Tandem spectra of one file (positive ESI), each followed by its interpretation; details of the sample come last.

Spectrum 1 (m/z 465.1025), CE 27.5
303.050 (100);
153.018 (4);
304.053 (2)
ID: Composition C21H21O12+; not identified further. Class: Flavonoids. Confidence 1.00.
Peak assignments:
  153.018: C7H5O4+
  303.050: C15H11O7+ (loss of C6H10O5)

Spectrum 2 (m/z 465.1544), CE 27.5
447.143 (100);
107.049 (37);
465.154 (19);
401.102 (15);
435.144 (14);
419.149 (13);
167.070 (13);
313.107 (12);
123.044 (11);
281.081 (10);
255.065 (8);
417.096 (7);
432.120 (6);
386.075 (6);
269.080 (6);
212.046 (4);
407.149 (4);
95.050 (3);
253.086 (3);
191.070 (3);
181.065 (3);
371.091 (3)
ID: Best ion formula, uncertain: C26H25O8+. Confidence 0.78.
Peak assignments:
  107.049: C7H7O+
  123.044: C7H7O2+
  167.070: C9H11O3+
  255.065: C15H11O4+
  281.081: C17H13O4+ (loss of C9H12O4)
  313.107: C18H17O5+ (loss of C8H8O3)
  401.102: C24H17O6+ (loss of C2H8O2)
  417.096: C24H17O7+ (loss of C2H8O)
  419.149: C25H23O6+ (loss of CH2O2)
  435.144: C25H23O7+ (loss of CH2O)
  447.143: C26H23O7+ (loss of H2O)
  465.154: C26H25O8+ (precursor)

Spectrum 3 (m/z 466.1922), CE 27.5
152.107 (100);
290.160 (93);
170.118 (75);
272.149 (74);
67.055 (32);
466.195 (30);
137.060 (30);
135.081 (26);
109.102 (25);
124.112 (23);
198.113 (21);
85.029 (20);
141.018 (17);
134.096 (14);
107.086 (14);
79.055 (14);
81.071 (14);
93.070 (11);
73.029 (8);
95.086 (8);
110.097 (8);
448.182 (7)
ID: Best ion formula, uncertain: C19H32NO12+. Confidence 0.85.
Peak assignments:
  67.055: C5H7+
  73.029: C3H5O2+
  79.055: C6H7+
  81.071: C6H9+
  85.029: C4H5O2+
  93.070: C7H9+
  95.086: C7H11+
  107.086: C8H11+
  109.102: C8H13+
  110.097: C7H12N+
  124.112: C8H14N+
  134.096: C9H12N+
  135.081: C9H11O+
  137.060: C8H9O2+
  141.018: C6H5O4+
  152.107: C9H14NO+
  170.118: C9H16NO2+
  198.113: C10H16NO3+
  272.149: C13H22NO5+ (loss of C6H10O7)
  290.160: C13H24NO6+ (loss of C6H8O6)
  448.182: C19H30NO11+ (loss of H2O)
  466.195: C19H32NO12+ (precursor)

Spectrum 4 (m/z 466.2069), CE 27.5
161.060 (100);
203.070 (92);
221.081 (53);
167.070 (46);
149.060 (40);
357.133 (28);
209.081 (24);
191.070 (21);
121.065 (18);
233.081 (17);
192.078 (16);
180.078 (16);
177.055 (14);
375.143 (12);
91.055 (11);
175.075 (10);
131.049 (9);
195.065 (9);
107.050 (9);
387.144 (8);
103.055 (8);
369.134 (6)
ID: Ion C23H32NO9+, likely [M+NH4]+ of C23H28O9; structure open. Confidence 0.98.
Peak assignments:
  91.055: C7H7+
  103.055: C8H7+
  107.050: C7H7O+
  121.065: C8H9O+
  131.049: C9H7O+
  149.060: C9H9O2+
  161.060: C10H9O2+
  167.070: C9H11O3+
  175.075: C11H11O2+
  177.055: C10H9O3+
  180.078: C10H12O3+•
  191.070: C11H11O3+
  192.078: C11H12O3+•
  195.065: C10H11O4+
  203.070: C12H11O3+
  209.081: C11H13O4+
  221.081: C12H13O4+
  233.081: C13H13O4+
  357.133: C20H21O6+ (loss of C3H11NO3)
  369.134: C21H21O6+ (loss of C2H11NO3)
  375.143: C20H23O7+ (loss of C3H9NO2)
  387.144: C21H23O7+ (loss of C2H9NO2)

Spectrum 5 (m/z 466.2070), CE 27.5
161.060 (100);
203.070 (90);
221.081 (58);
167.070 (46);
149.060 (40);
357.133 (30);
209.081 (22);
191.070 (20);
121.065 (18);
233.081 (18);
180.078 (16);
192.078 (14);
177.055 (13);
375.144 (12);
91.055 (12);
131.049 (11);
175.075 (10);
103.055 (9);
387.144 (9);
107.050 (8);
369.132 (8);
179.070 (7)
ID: Ion C23H32NO9+, likely [M+NH4]+ of C23H28O9; structure open. Confidence 0.98.
Peak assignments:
  91.055: C7H7+
  103.055: C8H7+
  107.050: C7H7O+
  121.065: C8H9O+
  131.049: C9H7O+
  149.060: C9H9O2+
  161.060: C10H9O2+
  167.070: C9H11O3+
  175.075: C11H11O2+
  177.055: C10H9O3+
  179.070: C10H11O3+
  180.078: C10H12O3+•
  191.070: C11H11O3+
  192.078: C11H12O3+•
  203.070: C12H11O3+
  209.081: C11H13O4+
  221.081: C12H13O4+
  233.081: C13H13O4+
  357.133: C20H21O6+ (loss of C3H11NO3)
  375.144: C20H23O7+ (loss of C3H9NO2)
  387.144: C21H23O7+ (loss of C2H9NO2)

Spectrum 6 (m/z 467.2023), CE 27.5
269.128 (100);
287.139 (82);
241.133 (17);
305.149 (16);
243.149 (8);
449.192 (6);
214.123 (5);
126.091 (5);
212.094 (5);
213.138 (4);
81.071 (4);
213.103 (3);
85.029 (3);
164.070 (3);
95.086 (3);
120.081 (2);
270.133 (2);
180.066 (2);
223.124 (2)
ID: Ion C22H31N2O9+, likely [M+H]+ of C22H30N2O9; structure open. Confidence 0.92.
Peak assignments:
  81.071: C6H9+
  126.091: C7H12NO+
  213.138: C14H17N2+
  214.123: C14H16NO+
  241.133: C15H17N2O+
  243.149: C15H19N2O+
  269.128: C16H17N2O2+ (loss of C6H14O7)
  287.139: C16H19N2O3+ (loss of C6H12O6)
  305.149: C16H21N2O4+ (loss of C6H10O5)
  449.192: C22H29N2O8+ (loss of H2O)

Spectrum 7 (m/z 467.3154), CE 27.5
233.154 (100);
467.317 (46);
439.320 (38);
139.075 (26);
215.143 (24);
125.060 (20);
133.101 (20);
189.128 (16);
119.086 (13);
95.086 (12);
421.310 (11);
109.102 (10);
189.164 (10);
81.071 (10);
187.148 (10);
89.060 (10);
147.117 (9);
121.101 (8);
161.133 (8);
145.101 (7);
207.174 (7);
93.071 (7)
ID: Composition C30H43O4+; not identified further. Class: Prenol lipids. Confidence 0.99.
Peak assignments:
  81.071: C6H9+
  93.071: C7H9+
  95.086: C7H11+
  109.102: C8H13+
  119.086: C9H11+
  121.101: C9H13+
  125.060: C7H9O2+
  133.101: C10H13+
  139.075: C8H11O2+
  145.101: C11H13+
  147.117: C11H15+
  161.133: C12H17+
  187.148: C14H19+
  189.128: C13H17O+
  189.164: C14H21+
  207.174: C14H23O+
  215.143: C15H19O+
  233.154: C15H21O2+
  421.310: C29H41O2+ (loss of CH2O2)
  439.320: C29H43O3+ (loss of CO)
  467.317: C30H43O4+ (precursor)

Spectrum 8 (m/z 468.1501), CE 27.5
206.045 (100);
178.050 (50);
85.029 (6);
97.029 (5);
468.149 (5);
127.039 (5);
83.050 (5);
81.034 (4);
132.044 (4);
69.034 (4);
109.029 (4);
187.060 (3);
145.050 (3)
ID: Composition C21H26NO11+; not identified further. Confidence 0.97.
Peak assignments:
  81.034: C5H5O+
  83.050: C5H7O+
  85.029: C4H5O2+
  97.029: C5H5O2+
  127.039: C6H7O3+
  132.044: C8H6NO+
  178.050: C9H8NO3+
  206.045: C10H8NO4+
  468.149: C21H26NO11+ (precursor)

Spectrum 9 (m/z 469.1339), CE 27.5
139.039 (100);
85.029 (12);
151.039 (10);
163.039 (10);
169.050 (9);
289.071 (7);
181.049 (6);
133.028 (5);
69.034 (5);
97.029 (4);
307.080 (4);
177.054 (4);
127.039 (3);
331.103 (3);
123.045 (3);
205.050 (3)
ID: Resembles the [M+H]+ spectrum of Catechin 3-O-glucose (OCC1OC(OC2Cc3c(O)cc(O)cc3OC2c2ccc(O)c(O)c2)C(O)C(O)C1O, m/z 453.1391); the precursor differs by +O. That gives C21H24O12 ([M+H]+). The formula is firmer than the structure.
Peak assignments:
  85.029: C4H5O2+
  97.029: C5H5O2+
  123.045: C7H7O2+
  127.039: C6H7O3+
  139.039: C7H7O3+
  151.039: C8H7O3+
  163.039: C9H7O3+
  169.050: C8H9O4+
  177.054: C10H9O3+
  181.049: C9H9O4+
  205.050: C11H9O4+
  289.071: C15H13O6+ (loss of C6H12O6)

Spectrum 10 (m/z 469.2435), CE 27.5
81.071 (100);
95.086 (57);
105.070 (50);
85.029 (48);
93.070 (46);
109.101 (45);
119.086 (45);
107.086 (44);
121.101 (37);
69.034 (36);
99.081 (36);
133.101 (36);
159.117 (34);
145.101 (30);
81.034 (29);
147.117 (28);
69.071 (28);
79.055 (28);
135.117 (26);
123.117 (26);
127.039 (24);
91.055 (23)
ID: Best ion formula, uncertain: C24H37O9+. Confidence 0.81.
Peak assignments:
  69.034: C4H5O+
  69.071: C5H9+
  79.055: C6H7+
  81.034: C5H5O+
  81.071: C6H9+
  85.029: C4H5O2+
  91.055: C7H7+
  93.070: C7H9+
  95.086: C7H11+
  99.081: C6H11O+
  105.070: C8H9+
  107.086: C8H11+
  109.101: C8H13+
  119.086: C9H11+
  121.101: C9H13+
  123.117: C9H15+
  127.039: C6H7O3+
  133.101: C10H13+
  135.117: C10H15+
  145.101: C11H13+
  147.117: C11H15+
  159.117: C12H15+

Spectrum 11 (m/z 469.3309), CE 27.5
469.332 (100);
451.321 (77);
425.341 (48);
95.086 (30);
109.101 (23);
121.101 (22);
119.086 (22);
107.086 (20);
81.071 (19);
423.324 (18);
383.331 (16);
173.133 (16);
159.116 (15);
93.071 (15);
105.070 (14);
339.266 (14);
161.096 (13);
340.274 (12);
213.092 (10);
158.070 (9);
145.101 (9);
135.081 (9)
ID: Composition C30H45O4+; not identified further. Confidence 1.00.
Peak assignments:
  81.071: C6H9+
  93.071: C7H9+
  95.086: C7H11+
  105.070: C8H9+
  107.086: C8H11+
  109.101: C8H13+
  119.086: C9H11+
  121.101: C9H13+
  135.081: C9H11O+
  145.101: C11H13+
  159.116: C12H15+
  161.096: C11H13O+
  173.133: C13H17+
  213.092: C14H13O2+
  383.331: C27H43O+ (loss of C3H2O3)
  425.341: C29H45O2+ (loss of CO2)
  451.321: C30H43O3+ (loss of H2O)
  469.332: C30H45O4+ (precursor)

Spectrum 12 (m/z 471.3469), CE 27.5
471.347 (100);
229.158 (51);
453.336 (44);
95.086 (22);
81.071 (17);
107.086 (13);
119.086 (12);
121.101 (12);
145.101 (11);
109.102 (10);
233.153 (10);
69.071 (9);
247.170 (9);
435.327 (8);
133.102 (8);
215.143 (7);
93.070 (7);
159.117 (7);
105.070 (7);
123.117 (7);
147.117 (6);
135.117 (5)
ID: Ion C30H47O4+, likely [M+H]+ of C30H46O4; structure open. Confidence 0.74.
Peak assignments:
  69.071: C5H9+
  81.071: C6H9+
  93.070: C7H9+
  95.086: C7H11+
  105.070: C8H9+
  107.086: C8H11+
  109.102: C8H13+
  119.086: C9H11+
  121.101: C9H13+
  123.117: C9H15+
  133.102: C10H13+
  135.117: C10H15+
  145.101: C11H13+
  147.117: C11H15+
  159.117: C12H15+
  215.143: C15H19O+
  229.158: C16H21O+
  233.153: C15H21O2+
  247.170: C16H23O2+
  435.327: C30H43O2+ (loss of 2 H2O)
  453.336: C30H45O3+ (loss of H2O)
  471.347: C30H47O4+ (precursor)

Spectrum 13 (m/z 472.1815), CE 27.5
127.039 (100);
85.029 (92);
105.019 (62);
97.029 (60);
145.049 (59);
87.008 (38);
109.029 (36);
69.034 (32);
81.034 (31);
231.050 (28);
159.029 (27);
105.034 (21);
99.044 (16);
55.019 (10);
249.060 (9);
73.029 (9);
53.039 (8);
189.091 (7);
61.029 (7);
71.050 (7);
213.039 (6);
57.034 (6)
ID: Ion C21H30NO11+, likely [M+NH4]+ of C21H26O11; structure open. Confidence 0.98.
Peak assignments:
  53.039: C4H5+
  55.019: C3H3O+
  57.034: C3H5O+
  61.029: C2H5O2+
  69.034: C4H5O+
  71.050: C4H7O+
  73.029: C3H5O2+
  81.034: C5H5O+
  85.029: C4H5O2+
  87.008: C3H3O3+
  97.029: C5H5O2+
  99.044: C5H7O2+
  105.019: C3H5O4+
  105.034: C7H5O+
  109.029: C6H5O2+
  127.039: C6H7O3+
  145.049: C6H9O4+
  159.029: C6H7O5+
  189.091: C12H13O2+
  213.039: C9H9O6+
  231.050: C9H11O7+
  249.060: C9H13O8+

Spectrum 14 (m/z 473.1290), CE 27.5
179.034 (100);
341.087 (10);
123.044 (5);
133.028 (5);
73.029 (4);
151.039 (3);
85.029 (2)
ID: Composition C20H25O13+; not identified further. Class: Coumarins and derivatives. Confidence 1.00.
Peak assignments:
  123.044: C7H7O2+
  133.028: C8H5O2+
  179.034: C9H7O4+
  341.087: C15H17O9+ (loss of C5H8O4)

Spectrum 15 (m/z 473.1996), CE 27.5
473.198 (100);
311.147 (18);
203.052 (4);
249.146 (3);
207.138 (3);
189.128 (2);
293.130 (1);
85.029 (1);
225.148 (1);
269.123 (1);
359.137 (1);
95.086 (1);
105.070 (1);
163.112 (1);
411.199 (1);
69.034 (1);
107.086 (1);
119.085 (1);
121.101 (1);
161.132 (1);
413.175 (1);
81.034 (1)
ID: Ion C20H34NaO11+, likely [M+Na]+ of C20H34O11; structure open. Confidence 0.91.
Peak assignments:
  85.029: C4H5O2+
  95.086: C7H11+
  105.070: C8H9+
  163.112: C11H15O+
  189.128: C13H17O+
  203.052: C6H12NaO6+
  207.138: C13H19O2+
  249.146: C13H22NaO3+
  269.123: C10H21O8+
  311.147: C14H24NaO6+ (loss of C6H10O5)
  411.199: C19H32NaO8+ (loss of CH2O3)
  473.198: C20H34NaO11+ (precursor)

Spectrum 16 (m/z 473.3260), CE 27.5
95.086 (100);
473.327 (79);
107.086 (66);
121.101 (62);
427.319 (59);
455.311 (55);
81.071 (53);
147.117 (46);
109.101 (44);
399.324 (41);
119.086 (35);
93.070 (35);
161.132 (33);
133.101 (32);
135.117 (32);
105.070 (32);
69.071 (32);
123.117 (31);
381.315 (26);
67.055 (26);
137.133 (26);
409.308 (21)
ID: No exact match. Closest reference: Asiatic Acid, CC1CCC2(C(=O)O)CCC3(C)C(=CCC4C5(C)CC(O)C(O)C(C)(CO)C5CCC43C)C2C1C ([M+H-H2O]+ 471.3469), shifted by +1.9793 (+O -CH2). That gives C29H45O5+. The link is tentative.
Peak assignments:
  67.055: C5H7+
  69.071: C5H9+
  81.071: C6H9+
  93.070: C7H9+
  95.086: C7H11+
  105.070: C8H9+
  107.086: C8H11+
  109.101: C8H13+
  119.086: C9H11+
  121.101: C9H13+
  133.101: C10H13+
  135.117: C10H15+
  147.117: C11H15+
  161.132: C12H17+
  473.327: C29H45O5+ (precursor)

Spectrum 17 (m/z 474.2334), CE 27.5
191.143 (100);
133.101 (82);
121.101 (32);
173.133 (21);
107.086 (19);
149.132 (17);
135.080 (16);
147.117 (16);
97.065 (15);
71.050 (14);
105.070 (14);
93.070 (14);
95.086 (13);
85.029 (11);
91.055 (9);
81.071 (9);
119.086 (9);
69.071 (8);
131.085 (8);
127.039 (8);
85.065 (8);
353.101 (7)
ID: Ion C22H36NO10+, likely [M+NH4]+ of C22H32O10; structure open. Confidence 0.97.
Peak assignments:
  69.071: C5H9+
  71.050: C4H7O+
  81.071: C6H9+
  85.029: C4H5O2+
  85.065: C5H9O+
  91.055: C7H7+
  93.070: C7H9+
  95.086: C7H11+
  97.065: C6H9O+
  105.070: C8H9+
  107.086: C8H11+
  119.086: C9H11+
  121.101: C9H13+
  127.039: C6H7O3+
  131.085: C10H11+
  133.101: C10H13+
  135.080: C9H11O+
  147.117: C11H15+
  149.132: C11H17+
  173.133: C13H17+
  191.143: C13H19O+

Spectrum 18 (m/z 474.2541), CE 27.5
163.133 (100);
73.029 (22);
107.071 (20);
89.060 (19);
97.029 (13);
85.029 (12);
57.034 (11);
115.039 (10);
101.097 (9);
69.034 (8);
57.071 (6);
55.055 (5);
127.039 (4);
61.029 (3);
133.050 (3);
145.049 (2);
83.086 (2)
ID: Ion C19H40NO12+, likely [M+NH4]+ of C19H36O12; structure open. Class: Organooxygen compounds. Confidence 0.97.
Peak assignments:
  55.055: C4H7+
  57.034: C3H5O+
  57.071: C4H9+
  69.034: C4H5O+
  73.029: C3H5O2+
  85.029: C4H5O2+
  89.060: C4H9O2+
  97.029: C5H5O2+
  101.097: C6H13O+
  107.071: C4H11O3+
  115.039: C5H7O3+
  163.133: C8H19O3+

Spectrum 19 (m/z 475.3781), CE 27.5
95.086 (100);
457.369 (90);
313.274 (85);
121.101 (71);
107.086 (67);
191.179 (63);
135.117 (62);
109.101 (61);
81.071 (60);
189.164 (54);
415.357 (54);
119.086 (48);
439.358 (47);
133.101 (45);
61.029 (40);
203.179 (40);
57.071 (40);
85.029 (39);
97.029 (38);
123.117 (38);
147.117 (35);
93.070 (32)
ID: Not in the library, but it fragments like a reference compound (CC(=O)OC(C)(C)C1CCC(C)(C2CCC3(C)C2CCC2C4(C)CCC(O)C(C)(C)C4CCC23C)O1) offset by -28.0313 = -C2H4. So [M+H]+ of C30H50O4. The scaffold is a hypothesis.
Peak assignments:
  81.071: C6H9+
  93.070: C7H9+
  95.086: C7H11+
  107.086: C8H11+
  109.101: C8H13+
  119.086: C9H11+
  121.101: C9H13+
  123.117: C9H15+
  133.101: C10H13+
  135.117: C10H15+
  147.117: C11H15+
  189.164: C14H21+
  191.179: C14H23+
  203.179: C15H23+
  439.358: C30H47O2+ (loss of 2 H2O)
  457.369: C30H49O3+ (loss of H2O)

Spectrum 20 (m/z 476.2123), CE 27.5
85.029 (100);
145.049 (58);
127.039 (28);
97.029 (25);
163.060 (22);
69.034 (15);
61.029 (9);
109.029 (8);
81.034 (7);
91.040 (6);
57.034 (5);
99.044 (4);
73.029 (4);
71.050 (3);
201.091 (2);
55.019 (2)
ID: [M+NH4]+, C21H30O11, C(OC1OC(CO)C(O)C(O)C1O)C1OC(Oc2ccc(CC=C)cc2)C(O)C(O)C1O, 2-(hydroxymethyl)-6-[[3,4,5-trihydroxy-6-(4-prop-2-enylphenoxy)oxan-2-yl]methoxy]oxane-3,4,5-triol [level 2] No standard was run, so an isomer is possible. (Organic oxygen compounds > Organooxygen compounds).
Peak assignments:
  55.019: C3H3O+
  57.034: C3H5O+
  61.029: C2H5O2+
  69.034: C4H5O+
  71.050: C4H7O+
  73.029: C3H5O2+
  81.034: C5H5O+
  85.029: C4H5O2+
  91.040: C3H7O3+
  97.029: C5H5O2+
  99.044: C5H7O2+
  109.029: C6H5O2+
  127.039: C6H7O3+
  145.049: C6H9O4+
  163.060: C6H11O5+
  201.091: C13H13O2+

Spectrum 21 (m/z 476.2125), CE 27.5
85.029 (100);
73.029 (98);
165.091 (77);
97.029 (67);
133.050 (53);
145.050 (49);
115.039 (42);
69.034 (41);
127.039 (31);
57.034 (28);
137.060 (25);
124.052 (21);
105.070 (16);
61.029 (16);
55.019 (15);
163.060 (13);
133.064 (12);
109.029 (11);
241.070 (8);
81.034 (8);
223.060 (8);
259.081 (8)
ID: Ion C21H34NO11+, likely [M+NH4]+ of C21H30O11; structure open. Class: Organooxygen compounds. Confidence 0.99.
Candidates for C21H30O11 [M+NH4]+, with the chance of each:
  Gein, C=CCc1ccc(OC2OC(COC3OCC(O)C(O)C3O)C(O)C(O)C2O)c(OC)c1, p=44%
  not listed, p=56%
Peak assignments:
  55.019: C3H3O+
  57.034: C3H5O+
  61.029: C2H5O2+
  69.034: C4H5O+
  73.029: C3H5O2+
  81.034: C5H5O+
  85.029: C4H5O2+
  97.029: C5H5O2+
  105.070: C8H9+
  109.029: C6H5O2+
  115.039: C5H7O3+
  124.052: C7H8O2+•
  127.039: C6H7O3+
  133.050: C5H9O4+
  133.064: C9H9O+
  137.060: C8H9O2+
  145.050: C6H9O4+
  163.060: C6H11O5+
  165.091: C10H13O2+
  223.060: C11H11O5+
  241.070: C11H13O6+
  259.081: C11H15O7+

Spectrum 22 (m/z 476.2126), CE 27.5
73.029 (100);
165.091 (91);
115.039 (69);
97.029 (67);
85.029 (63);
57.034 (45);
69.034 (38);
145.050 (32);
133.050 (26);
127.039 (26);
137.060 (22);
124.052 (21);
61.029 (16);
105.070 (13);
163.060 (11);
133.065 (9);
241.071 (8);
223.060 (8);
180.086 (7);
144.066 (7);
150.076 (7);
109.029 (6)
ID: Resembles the [M+NH4]+ spectrum of Glucopyranoside, 2-phenylethyl 2-O-beta-D-xylopyranosyl- (OCC1OC(OCCc2ccccc2)C(OC2OCC(O)C(O)C2O)C(O)C1O, m/z 434.2021); the precursor differs by +C2H2O. That gives C21H30O11 ([M+NH4]+). The formula is firmer than the structure.
Peak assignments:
  57.034: C3H5O+
  61.029: C2H5O2+
  69.034: C4H5O+
  73.029: C3H5O2+
  85.029: C4H5O2+
  97.029: C5H5O2+
  105.070: C8H9+
  109.029: C6H5O2+
  115.039: C5H7O3+
  127.039: C6H7O3+
  133.050: C5H9O4+
  145.050: C6H9O4+
  150.076: C5H12NO4+
  163.060: C6H11O5+
  180.086: C6H14NO5+
  223.060: C11H11O5+
  241.071: C11H13O6+

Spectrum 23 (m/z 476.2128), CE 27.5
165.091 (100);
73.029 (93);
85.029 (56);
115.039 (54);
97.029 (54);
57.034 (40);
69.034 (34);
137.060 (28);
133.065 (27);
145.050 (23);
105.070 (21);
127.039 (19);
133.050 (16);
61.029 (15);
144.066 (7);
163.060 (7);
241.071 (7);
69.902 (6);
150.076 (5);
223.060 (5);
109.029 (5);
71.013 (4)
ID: Ion C21H34NO11+, likely [M+NH4]+ of C21H30O11; structure open. Class: Organooxygen compounds. Confidence 0.99.
Candidates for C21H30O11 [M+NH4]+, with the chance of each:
  Gein, C=CCc1ccc(OC2OC(COC3OCC(O)C(O)C3O)C(O)C(O)C2O)c(OC)c1, p=44%
  not listed, p=56%
Peak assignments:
  57.034: C3H5O+
  61.029: C2H5O2+
  69.034: C4H5O+
  71.013: C3H3O2+
  73.029: C3H5O2+
  85.029: C4H5O2+
  97.029: C5H5O2+
  105.070: C8H9+
  109.029: C6H5O2+
  115.039: C5H7O3+
  127.039: C6H7O3+
  133.050: C5H9O4+
  133.065: C9H9O+
  137.060: C8H9O2+
  145.050: C6H9O4+
  150.076: C5H12NO4+
  163.060: C6H11O5+
  165.091: C10H13O2+
  223.060: C11H11O5+
  241.071: C11H13O6+

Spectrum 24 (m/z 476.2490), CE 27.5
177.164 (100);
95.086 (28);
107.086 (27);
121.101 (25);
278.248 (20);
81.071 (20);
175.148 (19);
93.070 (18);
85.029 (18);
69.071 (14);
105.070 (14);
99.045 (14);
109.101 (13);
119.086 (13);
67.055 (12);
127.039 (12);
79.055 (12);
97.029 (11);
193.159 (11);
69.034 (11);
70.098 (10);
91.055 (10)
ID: Composition C22H38NO10+; not identified further. Confidence 0.96.
Peak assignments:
  67.055: C5H7+
  69.034: C4H5O+
  69.071: C5H9+
  79.055: C6H7+
  81.071: C6H9+
  85.029: C4H5O2+
  91.055: C7H7+
  93.070: C7H9+
  95.086: C7H11+
  97.029: C5H5O2+
  99.045: C5H7O2+
  105.070: C8H9+
  107.086: C8H11+
  109.101: C8H13+
  119.086: C9H11+
  121.101: C9H13+
  127.039: C6H7O3+
  175.148: C13H19+
  177.164: C13H21+
  193.159: C13H21O+
  278.248: C18H32NO+ (loss of C4H6O9)

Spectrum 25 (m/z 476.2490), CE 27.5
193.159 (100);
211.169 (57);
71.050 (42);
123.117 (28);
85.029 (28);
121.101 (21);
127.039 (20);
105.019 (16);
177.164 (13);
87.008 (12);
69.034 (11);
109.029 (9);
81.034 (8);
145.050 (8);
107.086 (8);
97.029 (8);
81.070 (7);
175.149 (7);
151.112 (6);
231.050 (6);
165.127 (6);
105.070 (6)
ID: Ion C22H38NO10+, likely [M+NH4]+ of C22H34O10; structure open. Class: Prenol lipids. Confidence 0.97.
Candidates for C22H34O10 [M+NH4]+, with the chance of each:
  CC1=CC(=O)CC(C)(C)C1CCC(C)OC1OC(COC(=O)CC(=O)O)C(O)C(O)C1O, p=30%
  not listed, p=70%
Peak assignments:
  69.034: C4H5O+
  71.050: C4H7O+
  81.034: C5H5O+
  81.070: C6H9+
  85.029: C4H5O2+
  87.008: C3H3O3+
  97.029: C5H5O2+
  105.019: C3H5O4+
  105.070: C8H9+
  107.086: C8H11+
  109.029: C6H5O2+
  121.101: C9H13+
  123.117: C9H15+
  127.039: C6H7O3+
  145.050: C6H9O4+
  151.112: C10H15O+
  165.127: C11H17O+
  175.149: C13H19+
  177.164: C13H21+
  193.159: C13H21O+
  211.169: C13H23O2+
  231.050: C9H11O7+

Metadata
Species named by the depositors: Lespedeza thunbergii subsp. Formosa
MS platform: Q Exactive
Study: Reference metabolome of Lespedeza thunbergii subsp. Formosa, several tissues, redundant spectra removed
